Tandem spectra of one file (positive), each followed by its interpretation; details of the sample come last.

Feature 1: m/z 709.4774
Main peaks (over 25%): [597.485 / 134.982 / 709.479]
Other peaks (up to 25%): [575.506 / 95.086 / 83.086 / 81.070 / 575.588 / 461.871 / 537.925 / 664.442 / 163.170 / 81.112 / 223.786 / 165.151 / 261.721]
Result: Main product ions: 575.506 C37H67O4+, 134.982 CH5NaO4P+, 95.086 C7H11+, 83.086 C6H11+, 81.070 C6H9+. Likely formula C38H71O8P ([M+Na]+, ion C38H71NaO8P+). Observed at 407 s.
Ranked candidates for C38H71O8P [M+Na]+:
CCCCCC=CCC=CCCCCCCCC(=O)OC(COC(=O)CCCCCCCCCCCCCCC)COP(=O)(O)OC 0.30
CCCCCC=CCC=CCCCCCCCC(=O)OCC(COP(=O)(O)OC)OC(=O)CCCCCCCCCCCCCCC (in silico) 0.05
CCCCCCC=CCC=CCCCCCCCC(=O)OC(COC(=O)CCCCCCCCCCCCCC)COP(=O)(O)OC 0.04
CCCCCC=CCC=CCCCCCCCCCC(=O)OC(COC(=O)CCCCCCCCCCCCC)COP(=O)(O)OC 0.03
none of these 0.58

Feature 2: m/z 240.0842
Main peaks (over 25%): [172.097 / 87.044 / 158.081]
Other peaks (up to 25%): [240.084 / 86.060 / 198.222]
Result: Likely formula C9H15NO5 ([M+Na]+, ion C9H15NNaO5+). Another ion of the same compound would help confirm this. Observed at 409 s.

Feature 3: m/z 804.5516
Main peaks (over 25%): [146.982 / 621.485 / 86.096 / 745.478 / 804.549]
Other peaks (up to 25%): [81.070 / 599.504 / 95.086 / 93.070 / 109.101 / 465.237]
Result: Assigned ions: 745.478 C41H71NaO8P+, 146.982 C2H5NaO4P+, 86.096 C5H12N+. Composition C44H80NNaO8P+; not identified further. Likely class: Glycerophospholipids. Observed at 412 s.

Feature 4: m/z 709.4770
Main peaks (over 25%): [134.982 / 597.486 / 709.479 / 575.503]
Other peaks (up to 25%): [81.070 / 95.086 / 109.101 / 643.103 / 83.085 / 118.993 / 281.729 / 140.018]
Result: Likely formula C38H71O8P ([M+Na]+, ion C38H71NaO8P+). Observed at 413 s.
Ranked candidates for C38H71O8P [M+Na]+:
CCCCCC=CCC=CCCCCCCCC(=O)OC(COC(=O)CCCCCCCCCCCCCCC)COP(=O)(O)OC 0.30
CCCCCC=CCC=CCCCCCCCC(=O)OCC(COP(=O)(O)OC)OC(=O)CCCCCCCCCCCCCCC (in silico) 0.05
CCCCCCC=CCC=CCCCCCCCC(=O)OC(COC(=O)CCCCCCCCCCCCCC)COP(=O)(O)OC 0.04
CCCCCC=CCC=CCCCCCCCCCC(=O)OC(COC(=O)CCCCCCCCCCCCC)COP(=O)(O)OC 0.03
none of these 0.58

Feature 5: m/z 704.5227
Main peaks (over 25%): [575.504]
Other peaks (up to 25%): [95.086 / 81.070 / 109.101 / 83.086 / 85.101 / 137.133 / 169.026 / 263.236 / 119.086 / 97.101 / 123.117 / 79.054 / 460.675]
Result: Assigned ions: 575.504 C37H67O4+, 95.086 C7H11+. Composition C38H75NO8P+; not identified further. Observed at 415 s.

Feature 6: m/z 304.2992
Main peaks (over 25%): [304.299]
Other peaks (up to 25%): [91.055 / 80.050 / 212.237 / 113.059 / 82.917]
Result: Composition C21H38N+; not identified further. Observed at 415 s.

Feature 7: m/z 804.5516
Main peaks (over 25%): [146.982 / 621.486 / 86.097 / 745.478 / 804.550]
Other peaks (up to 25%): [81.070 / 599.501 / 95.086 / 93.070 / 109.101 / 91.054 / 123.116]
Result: Composition C44H80NNaO8P+; not identified further. Likely class: Glycerophospholipids. Observed at 418 s.

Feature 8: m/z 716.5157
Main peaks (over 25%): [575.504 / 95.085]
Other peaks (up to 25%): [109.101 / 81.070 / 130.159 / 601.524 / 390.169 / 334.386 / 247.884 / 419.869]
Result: Likely formula C39H74NO8P ([M+H]+, ion C39H75NO8P+). Observed at 418 s.

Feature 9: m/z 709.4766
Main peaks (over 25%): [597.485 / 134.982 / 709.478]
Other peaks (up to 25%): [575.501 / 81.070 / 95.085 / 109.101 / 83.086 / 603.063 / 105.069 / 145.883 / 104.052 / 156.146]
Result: Likely formula C38H71O8P ([M+Na]+, ion C38H71NaO8P+). Observed at 419 s.
Ranked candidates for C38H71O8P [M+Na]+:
CCCCCC=CCC=CCCCCCCCC(=O)OC(COC(=O)CCCCCCCCCCCCCCC)COP(=O)(O)OC 0.30
CCCCCC=CCC=CCCCCCCCC(=O)OCC(COP(=O)(O)OC)OC(=O)CCCCCCCCCCCCCCC (in silico) 0.05
CCCCCCC=CCC=CCCCCCCCC(=O)OC(COC(=O)CCCCCCCCCCCCCC)COP(=O)(O)OC 0.04
CCCCCC=CCC=CCCCCCCCCCC(=O)OC(COC(=O)CCCCCCCCCCCCC)COP(=O)(O)OC 0.03
none of these 0.58

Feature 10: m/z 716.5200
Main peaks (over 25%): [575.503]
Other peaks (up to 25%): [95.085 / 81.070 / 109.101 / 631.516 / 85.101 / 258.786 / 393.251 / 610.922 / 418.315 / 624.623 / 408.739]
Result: PE 34:2, C39H74NO8P, [M+H]+; phosphatidylethanolamine by its class-specific fragments. Only the total of carbons and double bonds is known. Observed at 420 s.

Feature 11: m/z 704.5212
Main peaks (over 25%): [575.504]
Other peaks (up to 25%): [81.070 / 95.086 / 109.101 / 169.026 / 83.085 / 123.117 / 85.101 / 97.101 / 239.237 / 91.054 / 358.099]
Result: Fragment formulas: 575.504 C37H67O4+, 169.026 C4H10O5P+, 109.101 C8H13+, 95.086 C7H11+, 83.085 C6H11+, 81.070 C6H9+. Composition C38H75NO8P+; not identified further. Observed at 421 s.

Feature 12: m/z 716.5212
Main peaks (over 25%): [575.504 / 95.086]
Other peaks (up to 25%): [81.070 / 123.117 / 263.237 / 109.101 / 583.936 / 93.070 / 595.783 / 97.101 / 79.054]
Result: Fragments are those of a phosphatidylethanolamine. Mass fits PE 34:2, C39H74NO8P, as [M+H]+. Observed at 422 s.

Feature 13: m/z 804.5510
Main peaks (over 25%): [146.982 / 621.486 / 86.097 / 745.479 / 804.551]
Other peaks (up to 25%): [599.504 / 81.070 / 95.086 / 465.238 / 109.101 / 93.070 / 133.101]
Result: Fragment formulas: 745.479 C41H71NaO8P+, 146.982 C2H5NaO4P+, 86.097 C5H12N+. Composition C44H80NNaO8P+; not identified further. Observed at 424 s.

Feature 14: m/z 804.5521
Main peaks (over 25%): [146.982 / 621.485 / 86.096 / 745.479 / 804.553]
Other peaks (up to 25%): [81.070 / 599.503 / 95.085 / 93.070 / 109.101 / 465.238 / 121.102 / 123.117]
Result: Peaks explained: 745.479 C41H71NaO8P+, 146.982 C2H5NaO4P+, 86.096 C5H12N+, 81.070 C6H9+. Composition C44H80NNaO8P+; not identified further. Likely class: Glycerophospholipids. Observed at 430 s.

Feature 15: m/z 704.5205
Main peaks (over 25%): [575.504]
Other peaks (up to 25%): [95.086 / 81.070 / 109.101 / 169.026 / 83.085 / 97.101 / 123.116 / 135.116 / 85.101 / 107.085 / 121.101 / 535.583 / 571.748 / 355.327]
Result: Fragments: 575.504 C37H67O4+, 95.086 C7H11+. Composition C38H75NO8P+; not identified further. Observed at 432 s.

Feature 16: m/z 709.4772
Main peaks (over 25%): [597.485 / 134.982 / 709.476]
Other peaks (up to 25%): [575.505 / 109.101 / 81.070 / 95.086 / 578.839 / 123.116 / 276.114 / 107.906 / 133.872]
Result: Likely formula C38H71O8P ([M+Na]+, ion C38H71NaO8P+). Observed at 432 s.
Ranked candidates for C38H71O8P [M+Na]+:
CCCCCC=CCC=CCCCCCCCC(=O)OC(COC(=O)CCCCCCCCCCCCCCC)COP(=O)(O)OC 0.30
CCCCCC=CCC=CCCCCCCCC(=O)OCC(COP(=O)(O)OC)OC(=O)CCCCCCCCCCCCCCC (in silico) 0.05
CCCCCCC=CCC=CCCCCCCCC(=O)OC(COC(=O)CCCCCCCCCCCCCC)COP(=O)(O)OC 0.04
CCCCCC=CCC=CCCCCCCCCCC(=O)OC(COC(=O)CCCCCCCCCCCCC)COP(=O)(O)OC 0.03
none of these 0.58

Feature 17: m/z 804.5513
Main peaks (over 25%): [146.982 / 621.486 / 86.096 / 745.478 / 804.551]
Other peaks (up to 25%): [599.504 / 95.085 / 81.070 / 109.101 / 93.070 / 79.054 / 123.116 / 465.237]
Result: Composition C44H80NNaO8P+; not identified further. Likely class: Glycerophospholipids. Observed at 436 s.

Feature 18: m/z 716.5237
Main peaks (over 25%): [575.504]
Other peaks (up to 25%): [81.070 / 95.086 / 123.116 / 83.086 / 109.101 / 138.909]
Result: Level 3: PE 34:2 | C39H74NO8P | [M+H]+. Observed at 437 s.

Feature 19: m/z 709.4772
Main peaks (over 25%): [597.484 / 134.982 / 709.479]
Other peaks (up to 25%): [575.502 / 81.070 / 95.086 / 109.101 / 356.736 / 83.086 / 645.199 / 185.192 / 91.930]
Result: Fragments: 134.982 CH5NaO4P+, 109.101 C8H13+, 95.086 C7H11+, 81.070 C6H9+. Likely formula C38H71O8P ([M+Na]+, ion C38H71NaO8P+). Likely class: Glycerophospholipids. Observed at 438 s.
Ranked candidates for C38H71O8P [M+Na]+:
CCCCCC=CCC=CCCCCCCCC(=O)OC(COC(=O)CCCCCCCCCCCCCCC)COP(=O)(O)OC 0.30
CCCCCC=CCC=CCCCCCCCC(=O)OCC(COP(=O)(O)OC)OC(=O)CCCCCCCCCCCCCCC (in silico) 0.05
CCCCCCC=CCC=CCCCCCCCC(=O)OC(COC(=O)CCCCCCCCCCCCCC)COP(=O)(O)OC 0.04
CCCCCC=CCC=CCCCCCCCCCC(=O)OC(COC(=O)CCCCCCCCCCCCC)COP(=O)(O)OC 0.03
none of these 0.58

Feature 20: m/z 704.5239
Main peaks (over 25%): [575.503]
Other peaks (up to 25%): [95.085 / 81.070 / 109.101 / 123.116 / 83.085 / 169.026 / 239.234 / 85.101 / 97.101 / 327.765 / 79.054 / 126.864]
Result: Composition C38H75NO8P+; not identified further. Observed at 438 s.

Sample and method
Organism or sample type: Zea mays, Bacillus subtilis
Mass spectrometer: Q-Exactive
Preparation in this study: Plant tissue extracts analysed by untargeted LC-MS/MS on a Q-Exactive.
This injection: material: seed; time: time point T1
Project: Corn Time Laps II
Repository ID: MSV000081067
